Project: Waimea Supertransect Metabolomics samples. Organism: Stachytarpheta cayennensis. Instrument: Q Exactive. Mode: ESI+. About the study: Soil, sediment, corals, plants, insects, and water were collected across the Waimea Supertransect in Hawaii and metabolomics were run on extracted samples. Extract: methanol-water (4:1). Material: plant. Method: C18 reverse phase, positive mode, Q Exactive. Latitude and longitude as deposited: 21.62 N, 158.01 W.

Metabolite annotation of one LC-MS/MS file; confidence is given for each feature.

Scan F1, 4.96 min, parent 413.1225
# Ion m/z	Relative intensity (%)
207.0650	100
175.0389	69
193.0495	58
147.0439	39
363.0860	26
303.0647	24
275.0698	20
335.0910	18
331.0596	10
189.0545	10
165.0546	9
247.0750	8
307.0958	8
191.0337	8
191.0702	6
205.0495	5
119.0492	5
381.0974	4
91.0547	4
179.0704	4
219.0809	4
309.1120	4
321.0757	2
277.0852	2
Tentative composition C22H21O8+. Estimated probability 0.59.
Fragment ions: 119.0492 C8H7O+ | 147.0439 C9H7O2+ | 165.0546 C9H9O3+ | 175.0389 C10H7O3+ | 189.0545 C11H9O3+ | 191.0337 C10H7O4+ | 191.0702 C11H11O3+ | 193.0495 C10H9O4+ | 205.0495 C11H9O4+ | 207.0650 C11H11O4+ | 247.0750 C17H11O2+ | 275.0698 C18H11O3+ | 303.0647 C19H11O4+ | 307.0958 C19H15O4+ | 331.0596 C20H11O5+ (loss of C2H10O3) | 335.0910 C20H15O5+ (loss of C2H6O3) | 363.0860 C21H15O6+ (loss of CH6O2) | 381.0974 C21H17O7+ (loss of CH4O)

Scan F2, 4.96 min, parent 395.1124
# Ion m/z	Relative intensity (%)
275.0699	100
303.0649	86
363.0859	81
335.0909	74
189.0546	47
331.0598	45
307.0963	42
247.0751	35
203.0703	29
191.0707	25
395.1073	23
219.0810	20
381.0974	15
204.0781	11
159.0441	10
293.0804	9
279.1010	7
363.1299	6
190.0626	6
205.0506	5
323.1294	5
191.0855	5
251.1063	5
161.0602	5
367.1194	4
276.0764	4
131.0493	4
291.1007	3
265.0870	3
Composition C22H19O7+; not identified further. Estimated probability 0.94.
Fragment ions: 159.0441 C10H7O2+ | 161.0602 C10H9O2+ | 189.0546 C11H9O3+ | 191.0707 C11H11O3+ | 191.0855 C15H11+ | 203.0703 C12H11O3+ | 204.0781 C12H12O3+• | 205.0506 C11H9O4+ | 219.0810 C16H11O+ | 247.0751 C17H11O2+ | 251.1063 C17H15O2+ | 275.0699 C18H11O3+ | 279.1010 C18H15O3+ | 293.0804 C18H13O4+ | 303.0649 C19H11O4+ (loss of C3H8O3) | 307.0963 C19H15O4+ (loss of C3H4O3) | 331.0598 C20H11O5+ (loss of C2H8O2) | 335.0909 C20H15O5+ (loss of C2H4O2) | 363.0859 C21H15O6+ (loss of CH4O) | 381.0974 C21H17O7+ (loss of CH2)

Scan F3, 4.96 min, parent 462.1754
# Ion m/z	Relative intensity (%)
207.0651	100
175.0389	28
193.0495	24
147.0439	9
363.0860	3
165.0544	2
Tentative composition C23H28NO9+. Estimated probability 0.80.
Fragment ions: 147.0439 C9H7O2+ | 175.0389 C10H7O3+ | 193.0495 C10H9O4+ | 207.0651 C11H11O4+

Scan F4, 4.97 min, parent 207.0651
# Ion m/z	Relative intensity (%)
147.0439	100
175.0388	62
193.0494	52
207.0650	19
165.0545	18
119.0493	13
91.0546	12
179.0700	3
Composition C11H11O4+; not identified further. Estimated probability 1.00.
Fragment ions: 91.0546 C7H7+ | 119.0493 C8H7O+ (loss of C3H4O3) | 147.0439 C9H7O2+ (loss of C2H4O2) | 165.0545 C9H9O3+ (loss of C2H2O) | 175.0388 C10H7O3+ (loss of CH4O) | 193.0494 C10H9O4+ (loss of CH2) | 207.0650 precursor

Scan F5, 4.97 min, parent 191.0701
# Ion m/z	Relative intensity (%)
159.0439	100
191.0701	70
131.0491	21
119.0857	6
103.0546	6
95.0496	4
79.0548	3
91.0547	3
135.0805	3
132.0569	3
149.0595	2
Level 3: related to the [M+H-H2O]+ ion of Sinapyl alcohol, COc1cc(C=CCO)cc(OC)c1O, with -H2 (-2.0157 Da). (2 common, 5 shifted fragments) Ion formula C11H11O3+. Treat the relationship as a lead only. Possibly an in-source product of F2.
Fragment ions: 79.0548 C6H7+ | 91.0547 C7H7+ | 95.0496 C6H7O+ (loss of C5H4O2) | 103.0546 C8H7+ (loss of C3H4O3) | 119.0857 C9H11+ (loss of C2O3) | 131.0491 C9H7O+ (loss of C2H4O2) | 135.0805 C9H11O+ (loss of C2O2) | 149.0595 C9H9O2+ (loss of C2H2O) | 159.0439 C10H7O2+ (loss of CH4O) | 191.0701 precursor

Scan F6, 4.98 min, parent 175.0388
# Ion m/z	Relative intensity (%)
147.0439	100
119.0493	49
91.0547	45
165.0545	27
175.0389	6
Composition C10H7O3+; not identified further. Estimated probability 1.00.
Fragment ions: 91.0547 C7H7+ (loss of C3O3) | 119.0493 C8H7O+ (loss of C2O2) | 147.0439 C9H7O2+ (loss of CO) | 175.0389 precursor

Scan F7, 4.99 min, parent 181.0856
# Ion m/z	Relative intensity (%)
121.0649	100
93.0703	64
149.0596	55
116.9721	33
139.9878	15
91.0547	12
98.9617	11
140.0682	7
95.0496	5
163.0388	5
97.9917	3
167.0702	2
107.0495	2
Composition C10H13O3+; not identified further. Estimated probability 1.00.
Fragment ions: 91.0547 C7H7+ (loss of C3H6O3) | 93.0703 C7H9+ (loss of C3H4O3) | 95.0496 C6H7O+ (loss of C4H6O2) | 121.0649 C8H9O+ (loss of C2H4O2) | 149.0596 C9H9O2+ (loss of CH4O)

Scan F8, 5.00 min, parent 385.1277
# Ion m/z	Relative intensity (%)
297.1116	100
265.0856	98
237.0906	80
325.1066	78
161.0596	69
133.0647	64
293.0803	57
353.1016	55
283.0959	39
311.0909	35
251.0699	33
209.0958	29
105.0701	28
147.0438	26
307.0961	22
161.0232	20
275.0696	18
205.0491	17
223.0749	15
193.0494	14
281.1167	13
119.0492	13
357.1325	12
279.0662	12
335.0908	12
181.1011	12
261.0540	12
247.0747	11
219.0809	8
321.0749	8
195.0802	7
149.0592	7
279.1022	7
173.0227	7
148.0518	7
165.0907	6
Composition C21H21O7+; not identified further. Estimated probability 0.99.
Fragment ions: 105.0701 C8H9+ | 119.0492 C8H7O+ | 133.0647 C9H9O+ | 147.0438 C9H7O2+ | 149.0592 C9H9O2+ | 161.0232 C9H5O3+ | 161.0596 C10H9O2+ | 165.0907 C10H13O2+ | 181.1011 C14H13+ | 193.0494 C10H9O4+ | 195.0802 C14H11O+ | 205.0491 C11H9O4+ | 209.0958 C15H13O+ | 219.0809 C16H11O+ | 223.0749 C15H11O2+ | 237.0906 C16H13O2+ | 247.0747 C17H11O2+ | 251.0699 C16H11O3+ | 265.0856 C17H13O3+ | 275.0696 C18H11O3+ | 279.0662 C17H11O4+ | 279.1022 C18H15O3+ | 281.1167 C18H17O3+ | 283.0959 C17H15O4+ | 293.0803 C18H13O4+ (loss of C3H8O3) | 297.1116 C18H17O4+ (loss of C3H4O3) | 307.0961 C19H15O4+ (loss of C2H6O3) | 311.0909 C18H15O5+ (loss of C3H6O2) | 325.1066 C19H17O5+ (loss of C2H4O2) | 335.0908 C20H15O5+ (loss of CH6O2) | 353.1016 C20H17O6+ (loss of CH4O) | 357.1325 C20H21O6+ (loss of CO)

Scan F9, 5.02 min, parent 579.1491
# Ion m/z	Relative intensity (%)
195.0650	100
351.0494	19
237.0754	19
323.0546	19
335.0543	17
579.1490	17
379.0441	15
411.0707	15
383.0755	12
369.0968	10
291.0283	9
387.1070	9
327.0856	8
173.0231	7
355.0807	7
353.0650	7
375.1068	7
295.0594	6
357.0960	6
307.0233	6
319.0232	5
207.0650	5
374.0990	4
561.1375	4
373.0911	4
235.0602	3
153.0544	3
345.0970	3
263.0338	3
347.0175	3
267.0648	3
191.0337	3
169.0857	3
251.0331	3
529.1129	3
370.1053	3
Likely formula C30H26O12 ([M+H]+, ion C30H27O12+). Estimated probability 0.83.
Fragment ions: 195.0650 C10H11O4+ | 207.0650 C11H11O4+ | 237.0754 C12H13O5+ | 323.0546 C18H11O6+ | 327.0856 C18H15O6+ | 335.0543 C19H11O6+ | 351.0494 C19H11O7+ | 353.0650 C19H13O7+ | 355.0807 C19H15O7+ | 369.0968 C20H17O7+ | 375.1068 C19H19O8+ | 379.0441 C20H11O8+ | 383.0755 C20H15O8+ | 387.1070 C20H19O8+ | 411.0707 C21H15O9+ | 579.1490 precursor

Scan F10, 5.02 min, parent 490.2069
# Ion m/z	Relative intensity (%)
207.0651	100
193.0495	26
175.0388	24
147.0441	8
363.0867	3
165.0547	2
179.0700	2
Tentative composition C25H32NO9+. Estimated probability 0.51.
Fragment ions: 147.0441 C9H7O2+ | 175.0388 C10H7O3+ | 193.0495 C10H9O4+ | 207.0651 C11H11O4+

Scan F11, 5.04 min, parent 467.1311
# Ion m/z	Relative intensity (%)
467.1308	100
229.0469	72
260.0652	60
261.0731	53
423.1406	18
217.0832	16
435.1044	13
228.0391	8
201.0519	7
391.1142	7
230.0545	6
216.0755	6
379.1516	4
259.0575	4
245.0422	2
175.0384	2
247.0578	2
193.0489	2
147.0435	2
Likely formula C23H24O9 ([M+Na]+, ion C23H24NaO9+). Estimated probability 0.98.
Fragment ions: 201.0519 C10H10NaO3+ | 217.0832 C11H14NaO3+ | 228.0391 C11H9NaO4+• | 229.0469 C11H10NaO4+ | 259.0575 C12H12NaO5+ | 260.0652 C12H13NaO5+• | 261.0731 C12H14NaO5+ | 379.1516 C21H24NaO5+ (loss of C2O4) | 423.1406 C22H24NaO7+ (loss of CO2) | 435.1044 C22H20NaO8+ (loss of CH4O) | 467.1308 precursor

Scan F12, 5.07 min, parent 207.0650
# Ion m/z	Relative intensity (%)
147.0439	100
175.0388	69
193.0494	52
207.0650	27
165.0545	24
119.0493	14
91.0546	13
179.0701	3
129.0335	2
Composition C11H11O4+; not identified further. Estimated probability 1.00.
Fragment ions: 91.0546 C7H7+ | 119.0493 C8H7O+ (loss of C3H4O3) | 147.0439 C9H7O2+ (loss of C2H4O2) | 165.0545 C9H9O3+ (loss of C2H2O) | 175.0388 C10H7O3+ (loss of CH4O) | 193.0494 C10H9O4+ (loss of CH2) | 207.0650 precursor

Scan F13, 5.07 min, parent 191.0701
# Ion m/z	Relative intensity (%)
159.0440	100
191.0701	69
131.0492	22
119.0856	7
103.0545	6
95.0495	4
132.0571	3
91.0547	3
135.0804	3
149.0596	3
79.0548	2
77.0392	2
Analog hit: Sinapyl alcohol | COc1cc(C=CCO)cc(OC)c1O | [M+H-H2O]+ | delta -2.0157 | -H2. (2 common, 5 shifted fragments) Ion formula C11H11O3+. The link is tentative.
Fragment ions: 77.0392 C6H5+ | 79.0548 C6H7+ | 91.0547 C7H7+ | 95.0495 C6H7O+ (loss of C5H4O2) | 103.0545 C8H7+ (loss of C3H4O3) | 119.0856 C9H11+ (loss of C2O3) | 131.0492 C9H7O+ (loss of C2H4O2) | 135.0804 C9H11O+ (loss of C2O2) | 149.0596 C9H9O2+ (loss of C2H2O) | 159.0440 C10H7O2+ (loss of CH4O) | 191.0701 precursor

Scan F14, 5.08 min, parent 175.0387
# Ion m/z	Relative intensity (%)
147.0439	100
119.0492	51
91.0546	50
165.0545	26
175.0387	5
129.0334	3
Composition C10H7O3+; not identified further. Estimated probability 1.00.
Fragment ions: 91.0546 C7H7+ (loss of C3O3) | 119.0492 C8H7O+ (loss of C2O2) | 147.0439 C9H7O2+ (loss of CO) | 175.0387 precursor

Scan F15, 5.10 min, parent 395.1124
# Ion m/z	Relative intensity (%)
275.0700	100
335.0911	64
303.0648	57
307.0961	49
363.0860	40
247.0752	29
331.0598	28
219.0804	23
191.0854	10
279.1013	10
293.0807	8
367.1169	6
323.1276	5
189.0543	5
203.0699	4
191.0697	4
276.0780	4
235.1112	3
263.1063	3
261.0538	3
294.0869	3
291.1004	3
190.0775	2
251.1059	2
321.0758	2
Composition C22H19O7+; not identified further. Estimated probability 0.94.
Fragment ions: 189.0543 C11H9O3+ | 191.0697 C11H11O3+ | 191.0854 C15H11+ | 203.0699 C12H11O3+ | 219.0804 C16H11O+ | 247.0752 C17H11O2+ | 275.0700 C18H11O3+ | 279.1013 C18H15O3+ | 293.0807 C18H13O4+ | 303.0648 C19H11O4+ (loss of C3H8O3) | 307.0961 C19H15O4+ (loss of C3H4O3) | 323.1276 C20H19O4+ (loss of C2O3) | 331.0598 C20H11O5+ (loss of C2H8O2) | 335.0911 C20H15O5+ (loss of C2H4O2) | 363.0860 C21H15O6+ (loss of CH4O) | 367.1169 C21H19O6+ (loss of CO)

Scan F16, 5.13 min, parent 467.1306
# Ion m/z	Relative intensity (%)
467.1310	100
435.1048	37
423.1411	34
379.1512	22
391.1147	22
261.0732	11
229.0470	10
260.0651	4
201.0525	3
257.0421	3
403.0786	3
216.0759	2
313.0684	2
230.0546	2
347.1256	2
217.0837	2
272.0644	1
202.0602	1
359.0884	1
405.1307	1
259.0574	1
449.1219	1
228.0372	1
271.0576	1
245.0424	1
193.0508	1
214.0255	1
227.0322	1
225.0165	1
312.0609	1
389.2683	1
Likely formula C23H24O9 ([M+Na]+, ion C23H24NaO9+). Estimated probability 0.97.
Fragment ions: 201.0525 C10H10NaO3+ | 217.0837 C11H14NaO3+ | 229.0470 C11H10NaO4+ | 257.0421 C12H10NaO5+ | 260.0651 C12H13NaO5+• | 261.0732 C12H14NaO5+ | 313.0684 C15H14NaO6+ | 347.1256 C20H20NaO4+ | 379.1512 C21H24NaO5+ (loss of C2O4) | 391.1147 C21H20NaO6+ (loss of C2H4O3) | 423.1411 C22H24NaO7+ (loss of CO2) | 435.1048 C22H20NaO8+ (loss of CH4O) | 467.1310 precursor

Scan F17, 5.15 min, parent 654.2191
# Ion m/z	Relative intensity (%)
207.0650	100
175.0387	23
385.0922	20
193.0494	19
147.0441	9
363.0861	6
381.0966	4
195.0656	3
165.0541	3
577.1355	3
Likely formula C33H32O13 ([M+NH4]+, ion C33H36NO13+). Estimated probability 0.92.
Fragment ions: 147.0441 C9H7O2+ | 175.0387 C10H7O3+ | 193.0494 C10H9O4+ | 207.0650 C11H11O4+ | 363.0861 C21H15O6+ | 385.0922 C20H17O8+

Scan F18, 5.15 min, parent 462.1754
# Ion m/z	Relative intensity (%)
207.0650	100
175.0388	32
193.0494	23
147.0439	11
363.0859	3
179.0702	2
Tentative composition C23H28NO9+. Estimated probability 0.80.
Fragment ions: 147.0439 C9H7O2+ | 175.0388 C10H7O3+ | 193.0494 C10H9O4+ | 207.0650 C11H11O4+
